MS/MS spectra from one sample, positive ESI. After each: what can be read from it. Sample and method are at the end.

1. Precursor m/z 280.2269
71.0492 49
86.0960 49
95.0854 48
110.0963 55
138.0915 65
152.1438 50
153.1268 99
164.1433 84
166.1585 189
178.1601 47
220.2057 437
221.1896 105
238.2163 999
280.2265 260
The ion is C17H30NO2+. Eluted at 403 s.
Assigned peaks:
  280.2265: precursor
  238.2163: C15H28NO+ (loss of C2H2O)
  221.1896: C15H25O+ (loss of C2H5NO)
  220.2057: C15H26N+ (loss of C2H4O2)
  166.1585: C11H20N+
  164.1433: C11H18N+
  153.1268: C10H17O+
  152.1438: C10H18N+
  138.0915: C8H12NO+
  110.0963: C7H12N+
  95.0854: C7H11+
  86.0960: C5H12N+
  71.0492: C4H7O+

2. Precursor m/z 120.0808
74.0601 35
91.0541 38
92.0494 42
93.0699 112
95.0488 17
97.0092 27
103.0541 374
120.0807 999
The ion is C8H10N+. Eluted at 405 s.
Assigned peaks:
  120.0807: precursor
  103.0541: C8H7+ (loss of NH3)
  93.0699: C7H9+ (loss of HCN)
  92.0494: C6H6N+ (loss of C2H4)
  91.0541: C7H7+ (loss of CH3N)

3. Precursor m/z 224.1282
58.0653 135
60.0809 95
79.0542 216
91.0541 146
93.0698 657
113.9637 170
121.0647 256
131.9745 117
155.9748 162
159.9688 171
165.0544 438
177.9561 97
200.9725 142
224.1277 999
The ion is C12H18NO3+. Eluted at 406 s.
Assigned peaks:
  224.1277: precursor
  165.0544: C9H9O3+ (loss of C3H9N)
  121.0647: C8H9O+
  93.0698: C7H9+
  91.0541: C7H7+
  79.0542: C6H7+
  60.0809: C3H10N+
  58.0653: C3H8N+

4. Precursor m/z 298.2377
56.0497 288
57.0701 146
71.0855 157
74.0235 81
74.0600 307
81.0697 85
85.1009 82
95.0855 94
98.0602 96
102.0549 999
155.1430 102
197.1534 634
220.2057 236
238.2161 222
The ion is C17H32NO3+. Eluted at 407 s.
Assigned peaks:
  238.2161: C15H28NO+ (loss of C2H4O2)
  220.2057: C15H26N+ (loss of C2H6O3)
  197.1534: C12H21O2+
  155.1430: C10H19O+
  102.0549: C4H8NO2+
  98.0602: C5H8NO+
  95.0855: C7H11+
  85.1009: C6H13+
  81.0697: C6H9+
  74.0600: C3H8NO+
  74.0235: C2H4NO2+
  71.0855: C5H11+
  57.0701: C4H9+
  56.0497: C3H6N+

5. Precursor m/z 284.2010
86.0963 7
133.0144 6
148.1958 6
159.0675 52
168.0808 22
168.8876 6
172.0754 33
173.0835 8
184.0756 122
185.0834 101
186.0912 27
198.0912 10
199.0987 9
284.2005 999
C19H26NO+ fits the precursor and fragments; [M+H]+ of C19H25NO. Structure not assigned. Eluted at 409 s.
Assigned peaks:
  284.2005: precursor
  198.0912: C13H12NO+ (loss of C6H14)
  186.0912: C12H12NO+ (loss of C7H14)
  185.0834: C12H11NO+•
  184.0756: C12H10NO+
  172.0754: C11H10NO+
  168.0808: C12H10N+
  159.0675: C10H9NO+•
  86.0963: C5H12N+

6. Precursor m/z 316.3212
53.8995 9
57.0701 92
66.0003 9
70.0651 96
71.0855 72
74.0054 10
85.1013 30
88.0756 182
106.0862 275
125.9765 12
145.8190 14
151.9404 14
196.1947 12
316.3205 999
The ion is C19H42NO2+. Eluted at 409 s.
Assigned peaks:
  316.3205: precursor
  85.1013: C6H13+
  71.0855: C5H11+
  57.0701: C4H9+

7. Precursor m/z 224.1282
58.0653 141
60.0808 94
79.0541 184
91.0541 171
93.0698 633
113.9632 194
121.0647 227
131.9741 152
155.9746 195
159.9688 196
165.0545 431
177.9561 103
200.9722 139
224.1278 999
The ion is C12H18NO3+. Eluted at 412 s.
Assigned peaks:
  224.1278: precursor
  165.0545: C9H9O3+ (loss of C3H9N)
  121.0647: C8H9O+
  93.0698: C7H9+
  91.0541: C7H7+
  79.0541: C6H7+
  60.0808: C3H10N+
  58.0653: C3H8N+

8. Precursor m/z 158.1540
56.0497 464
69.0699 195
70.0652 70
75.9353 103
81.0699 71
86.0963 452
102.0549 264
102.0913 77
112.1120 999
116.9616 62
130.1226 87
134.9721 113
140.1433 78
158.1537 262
C9H20NO+; most likely C9H19NO as [M+H]+. No structure assigned. Eluted at 412 s.
Assigned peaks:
  158.1537: precursor
  140.1433: C9H18N+ (loss of H2O)
  130.1226: C7H16NO+ (loss of C2H4)
  112.1120: C7H14N+ (loss of C2H6O)
  102.0913: C5H12NO+ (loss of C4H8)
  86.0963: C5H12N+ (loss of C4H8O)
  81.0699: C6H9+ (loss of C3H11NO)
  70.0652: C4H8N+ (loss of C5H12O)
  69.0699: C5H9+ (loss of C4H11NO)
  56.0497: C3H6N+

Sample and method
Species: Pseudomonas aeruginosa
Mass spectrometer: Q Exactive
Extract: ethanol
Medium: Lysogeny Broth (LB)
Health: cystic fibrosis clinical isolate
Material: culture
Strain: isolate VVP68
Study: P aeruginosa specialized metabolome
Keywords: cystic fibrosis, pseudomonas
Repository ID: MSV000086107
